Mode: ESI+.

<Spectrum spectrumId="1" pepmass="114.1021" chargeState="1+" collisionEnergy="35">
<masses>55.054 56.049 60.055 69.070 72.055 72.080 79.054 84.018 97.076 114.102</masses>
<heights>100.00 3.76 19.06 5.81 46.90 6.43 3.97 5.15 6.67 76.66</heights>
<annotation>"C4H7+ (loss of CH5N3)" "" "" "" "" "C4H10N+ (loss of CH2N2)" "" "" "C5H9N2+ (loss of NH3)" "precursor"</annotation>
</Spectrum>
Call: Ion C5H12N3+, likely [M+H]+ of C5H11N3; structure open. Likely class: Organonitrogen compounds. tR 223 s.
Possible structures for C5H11N3 [M+H]+ (probability): 2-but-3-enylguanidine, C=CCCN=C(N)N: 0.34; 2-(cyclopropylmethyl)guanidine, NC(N)=NCC1CC1: 0.05; other: 0.61

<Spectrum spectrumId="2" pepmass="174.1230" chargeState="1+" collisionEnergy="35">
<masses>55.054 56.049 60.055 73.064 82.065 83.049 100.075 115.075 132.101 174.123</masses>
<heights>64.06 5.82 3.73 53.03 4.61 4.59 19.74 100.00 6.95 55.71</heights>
<annotation>"C4H7+" "C3H6N+" "" "C4H9O+" "C5H8N+ (loss of C2H8N2O2)" "C5H7O+ (loss of C2H9N3O)" "C5H10NO+ (loss of C2H6N2O)" "C6H11O2+ (loss of CH5N3)" "C6H14NO2+ (loss of CH2N2)" "precursor"</annotation>
</Spectrum>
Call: Ion C7H16N3O2+, likely [M+H]+ of C7H15N3O2; structure open. tR 225 s.

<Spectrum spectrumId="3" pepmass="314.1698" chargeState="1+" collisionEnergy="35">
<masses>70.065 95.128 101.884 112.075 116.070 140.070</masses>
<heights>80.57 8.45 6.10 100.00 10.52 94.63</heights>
<annotation>"C4H8N+" "" "" "C6H10NO+" "C5H10NO2+" "C7H10NO2+"</annotation>
</Spectrum>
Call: Ion C14H24N3O5+, likely [M+H]+ of C14H23N3O5; structure open. tR 225 s.

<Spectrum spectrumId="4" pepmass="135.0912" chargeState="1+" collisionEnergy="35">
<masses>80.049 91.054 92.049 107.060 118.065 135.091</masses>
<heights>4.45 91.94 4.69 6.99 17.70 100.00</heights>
<annotation>"C5H6N+ (loss of C3H5N)" "C7H7+ (loss of CH4N2)" "C6H6N+ (loss of C2H5N)" "C6H7N2+ (loss of C2H4)" "C8H8N+ (loss of NH3)" "precursor"</annotation>
</Spectrum>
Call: Ion C8H11N2+, likely [M+H]+ of C8H10N2; structure open. Likely class: Benzene and substituted derivatives. tR 226 s.
Possible structures for C8H10N2 [M+H]+ (probability): Benzeneethanimidamide, N=C(N)Cc1ccccc1: 0.46; other: 0.54

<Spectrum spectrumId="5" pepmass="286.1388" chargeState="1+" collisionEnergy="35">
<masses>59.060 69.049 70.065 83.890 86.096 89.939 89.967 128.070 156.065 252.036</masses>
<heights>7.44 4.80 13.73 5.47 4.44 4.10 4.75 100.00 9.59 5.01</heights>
<annotation>"C2H7N2+" "" "C4H8N+" "" "C5H12N+" "" "" "C6H10NO2+" "C7H10NO3+" ""</annotation>
</Spectrum>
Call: Ion C12H20N3O5+, likely [M+H]+ of C12H19N3O5; structure open. Likely class: Carboxylic acids and derivatives. tR 226 s.

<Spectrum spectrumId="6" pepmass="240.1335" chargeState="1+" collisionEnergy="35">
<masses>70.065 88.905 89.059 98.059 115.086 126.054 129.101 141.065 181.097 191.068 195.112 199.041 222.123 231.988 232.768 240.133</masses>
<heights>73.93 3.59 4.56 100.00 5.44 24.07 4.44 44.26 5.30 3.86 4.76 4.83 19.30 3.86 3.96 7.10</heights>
<annotation>"C4H8N+" "" "" "C5H8NO+" "C5H11N2O+" "C6H8NO2+" "C6H13N2O+" "C6H9N2O2+ (loss of C5H9NO)" "C9H13N2O2+ (loss of C2H5NO)" "" "C10H15N2O2+ (loss of CH3NO)" "" "C11H16N3O2+ (loss of H2O)" "" "" "precursor"</annotation>
</Spectrum>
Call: Ion C11H18N3O3+, likely [M+H]+ of C11H17N3O3; structure open. Likely class: Carboxylic acids and derivatives. tR 228 s.
Possible structures for C11H17N3O3 [M+H]+ (probability): NC(=O)C1CCCN1C(=O)C1CCCN1C=O: 0.36; O=CN1CCCC1C(=O)NC(=O)C1CCCN1 (in silico): 0.03; other: 0.61

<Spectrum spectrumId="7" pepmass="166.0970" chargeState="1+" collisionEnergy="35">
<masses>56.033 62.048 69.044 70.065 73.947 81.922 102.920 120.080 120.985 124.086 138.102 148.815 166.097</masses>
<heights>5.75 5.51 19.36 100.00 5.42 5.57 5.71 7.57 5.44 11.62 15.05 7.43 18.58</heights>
<annotation>"" "" "C3H5N2+ (loss of C5H7NO)" "C4H8N+ (loss of C4H4N2O)" "" "" "" "" "" "C6H10N3+ (loss of C2H2O)" "C7H12N3+ (loss of CO)" "" "precursor"</annotation>
</Spectrum>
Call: Composition C8H12N3O+; not identified further. tR 229 s.

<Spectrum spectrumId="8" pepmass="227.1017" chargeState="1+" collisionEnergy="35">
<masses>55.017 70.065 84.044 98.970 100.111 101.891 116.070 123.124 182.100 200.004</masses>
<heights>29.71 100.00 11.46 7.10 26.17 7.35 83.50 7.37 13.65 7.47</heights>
<annotation>"C3H3O+" "C4H8N+" "C4H6NO+" "" "" "" "C5H10NO2+" "" "" ""</annotation>
</Spectrum>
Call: Ion C10H15N2O4+, likely [M+H]+ of C10H14N2O4; structure open. Likely class: Carboxylic acids and derivatives. tR 229 s.
Possible structures for C10H14N2O4 [M+H]+ (probability): C=CC(=O)NCC(=O)N1CCCC1C(=O)O (in silico): 0.16; CC1NC(C(=O)N2CCCC2C(=O)O)=CO1: 0.06; other: 0.78

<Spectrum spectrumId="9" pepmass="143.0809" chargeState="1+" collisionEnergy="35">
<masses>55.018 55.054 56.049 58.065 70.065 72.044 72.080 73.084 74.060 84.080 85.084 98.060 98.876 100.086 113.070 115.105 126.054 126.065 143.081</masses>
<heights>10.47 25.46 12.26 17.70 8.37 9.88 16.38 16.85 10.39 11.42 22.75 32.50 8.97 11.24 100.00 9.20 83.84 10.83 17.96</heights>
<annotation>"C3H3O+ (loss of C3H8N2O)" "C4H7+ (loss of C2H4N2O2)" "C3H6N+ (loss of C3H5NO2)" "C3H8N+ (loss of C3H3NO2)" "C4H8N+ (loss of C2H3NO2)" "C3H6NO+ (loss of C3H5NO)" "C4H10N+ (loss of C2HNO2)" "" "C3H8NO+ (loss of C3H3NO)" "C5H10N+ (loss of CHNO2)" "" "C5H8NO+ (loss of CH3NO)" "" "" "C5H9N2O+ (loss of CH2O)" "" "C6H8NO2+ (loss of NH3)" "" "precursor"</annotation>
</Spectrum>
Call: Composition C6H11N2O2+; not identified further. tR 230 s.

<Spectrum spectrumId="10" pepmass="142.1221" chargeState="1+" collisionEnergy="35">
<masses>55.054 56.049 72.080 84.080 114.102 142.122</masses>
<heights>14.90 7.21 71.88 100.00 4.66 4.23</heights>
<annotation>"C4H7+ (loss of C4H9NO)" "C3H6N+ (loss of C5H10O)" "C4H10N+ (loss of C4H6O)" "C5H10N+ (loss of C3H6O)" "" "precursor"</annotation>
</Spectrum>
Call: Composition C8H16NO+; not identified further. Possibly formed in the source. tR 231 s.

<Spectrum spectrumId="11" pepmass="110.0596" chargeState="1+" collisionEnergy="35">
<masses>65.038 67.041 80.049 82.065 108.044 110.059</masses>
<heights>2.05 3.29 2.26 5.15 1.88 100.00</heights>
<annotation>"C5H5+ (loss of CH3NO)" "" "C5H6N+ (loss of CH2O)" "C5H8N+ (loss of CO)" "" "precursor"</annotation>
</Spectrum>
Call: Ion C6H8NO+, likely [M+H]+ of C6H7NO; structure open. tR 231 s.
Possible structures for C6H7NO [M+H]+ (probability): Cn1cccc1C=O: 0.41; other: 0.59

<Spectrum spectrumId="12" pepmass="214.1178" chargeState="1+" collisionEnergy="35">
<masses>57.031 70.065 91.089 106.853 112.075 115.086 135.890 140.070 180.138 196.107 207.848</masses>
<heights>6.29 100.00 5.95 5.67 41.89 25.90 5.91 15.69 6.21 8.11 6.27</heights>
<annotation>"" "C4H8N+" "" "" "C6H10NO+" "C5H11N2O+ (loss of C4H5NO2)" "" "C7H10NO2+ (loss of C2H6N2O)" "" "C9H14N3O2+ (loss of H2O)" ""</annotation>
</Spectrum>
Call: Ion C9H16N3O3+, likely [M+H]+ of C9H15N3O3; structure open. Likely class: Carboxylic acids and derivatives. tR 231 s.

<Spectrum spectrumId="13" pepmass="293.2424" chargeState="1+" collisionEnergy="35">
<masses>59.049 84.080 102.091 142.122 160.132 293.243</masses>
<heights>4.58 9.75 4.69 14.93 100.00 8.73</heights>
<annotation>"C3H7O+" "C5H10N+" "C5H12NO+" "C8H16NO+" "C8H18NO2+" "precursor"</annotation>
</Spectrum>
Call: Neutral formula C14H32N2O4 ([M+H]+); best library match Edetol, SMILES CC(O)CN(CCN(CC(C)O)CC(C)O)CC(C)O. (Organic nitrogen compounds > Organonitrogen compounds). tR 232 s.

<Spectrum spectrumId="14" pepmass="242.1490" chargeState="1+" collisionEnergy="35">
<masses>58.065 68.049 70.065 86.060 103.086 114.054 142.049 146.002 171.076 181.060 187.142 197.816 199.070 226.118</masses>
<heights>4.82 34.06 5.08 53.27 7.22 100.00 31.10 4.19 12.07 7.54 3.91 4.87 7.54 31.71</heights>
<annotation>"C3H8N+" "C4H6N+" "C4H8N+" "C4H8NO+" "C4H11N2O+" "C5H8NO2+" "C6H8NO3+" "" "C7H11N2O3+ (loss of C4H9N)" "" "" "" "" "C10H16N3O3+ (loss of CH4)"</annotation>
</Spectrum>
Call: Ion formula probably C11H20N3O3+. tR 233 s.

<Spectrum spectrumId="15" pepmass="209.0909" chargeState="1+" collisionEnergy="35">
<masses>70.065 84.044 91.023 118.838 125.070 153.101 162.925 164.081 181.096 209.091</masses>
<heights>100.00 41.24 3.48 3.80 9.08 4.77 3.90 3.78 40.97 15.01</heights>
<annotation>"C4H8N+" "C4H6NO+" "" "" "C6H9N2O+ (loss of C4H4O2)" "C8H13N2O+ (loss of C2O2)" "" "" "C9H13N2O2+ (loss of CO)" "precursor"</annotation>
</Spectrum>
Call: Composition C10H13N2O3+; not identified further. Likely class: Carboxylic acids and derivatives. tR 234 s.
Possible structures (probability): 1,7-diazatricyclo[7.3.0.03,7]dodecane-2,6,8-trione, O=C1C2CCC(=O)N2C(=O)C2CCCN12 as [M+H]+: 0.21; Cyclo(Pro-Glu), O=C(O)CCC1NC(=O)C2CCCN2C1=O as [M+H-H2O]+: 0.10; PyroGlu-Pro, O=C1CCC(C(=O)N2CCCC2C(=O)O)N1 as [M+H-H2O]+: 0.06; other: 0.63

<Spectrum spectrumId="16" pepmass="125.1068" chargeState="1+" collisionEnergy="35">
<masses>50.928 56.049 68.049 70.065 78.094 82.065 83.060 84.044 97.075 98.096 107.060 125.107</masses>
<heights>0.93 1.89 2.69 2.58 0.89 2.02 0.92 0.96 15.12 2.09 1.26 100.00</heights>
<annotation>"" "C3H6N+ (loss of C4H7N)" "C4H6N+ (loss of C3H7N)" "C4H8N+ (loss of C3H5N)" "" "C5H8N+ (loss of C2H5N)" "C4H7N2+ (loss of C3H6)" "" "C5H9N2+ (loss of C2H4)" "C6H12N+ (loss of HCN)" "" "precursor"</annotation>
</Spectrum>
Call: Composition C7H13N2+; not identified further. tR 236 s.

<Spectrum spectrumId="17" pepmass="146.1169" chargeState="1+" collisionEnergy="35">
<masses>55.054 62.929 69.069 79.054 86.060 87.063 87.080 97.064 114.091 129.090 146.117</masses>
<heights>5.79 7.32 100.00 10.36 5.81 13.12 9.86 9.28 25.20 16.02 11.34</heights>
<annotation>"C4H7+ (loss of C3H9NO2)" "" "C5H9+ (loss of C2H7NO2)" "C6H7+ (loss of CH9NO2)" "C4H8NO+ (loss of C3H8O)" "" "C5H11O+ (loss of C2H5NO)" "C6H9O+ (loss of CH7NO)" "C6H12NO+ (loss of CH4O)" "C7H13O2+ (loss of NH3)" "precursor"</annotation>
</Spectrum>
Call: Composition C7H16NO2+; not identified further. tR 236 s.

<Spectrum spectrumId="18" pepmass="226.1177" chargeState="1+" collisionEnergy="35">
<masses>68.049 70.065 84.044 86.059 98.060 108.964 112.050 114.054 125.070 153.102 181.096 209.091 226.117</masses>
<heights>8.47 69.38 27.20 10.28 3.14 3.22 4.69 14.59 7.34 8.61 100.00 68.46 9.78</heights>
<annotation>"C4H6N+" "C4H8N+" "C4H6NO+" "C4H8NO+" "" "" "C4H6N3O+" "C5H8NO2+" "C6H9N2O+" "C8H13N2O+ (loss of C2H3NO2)" "C9H13N2O2+ (loss of CH3NO)" "C10H13N2O3+ (loss of NH3)" "precursor"</annotation>
</Spectrum>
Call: Composition C10H16N3O3+; not identified further. tR 237 s.

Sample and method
Sample origin: Homo sapiens
Acquired on: Obitrap ID-X Tribrid
Material: tibial bone
Clinical group: deceased body donor
Method: HILIC, positive ESI, metabolomics
Decomposition stage: Fresh
Time: 2-10 days (fresh, pre-placement)
Data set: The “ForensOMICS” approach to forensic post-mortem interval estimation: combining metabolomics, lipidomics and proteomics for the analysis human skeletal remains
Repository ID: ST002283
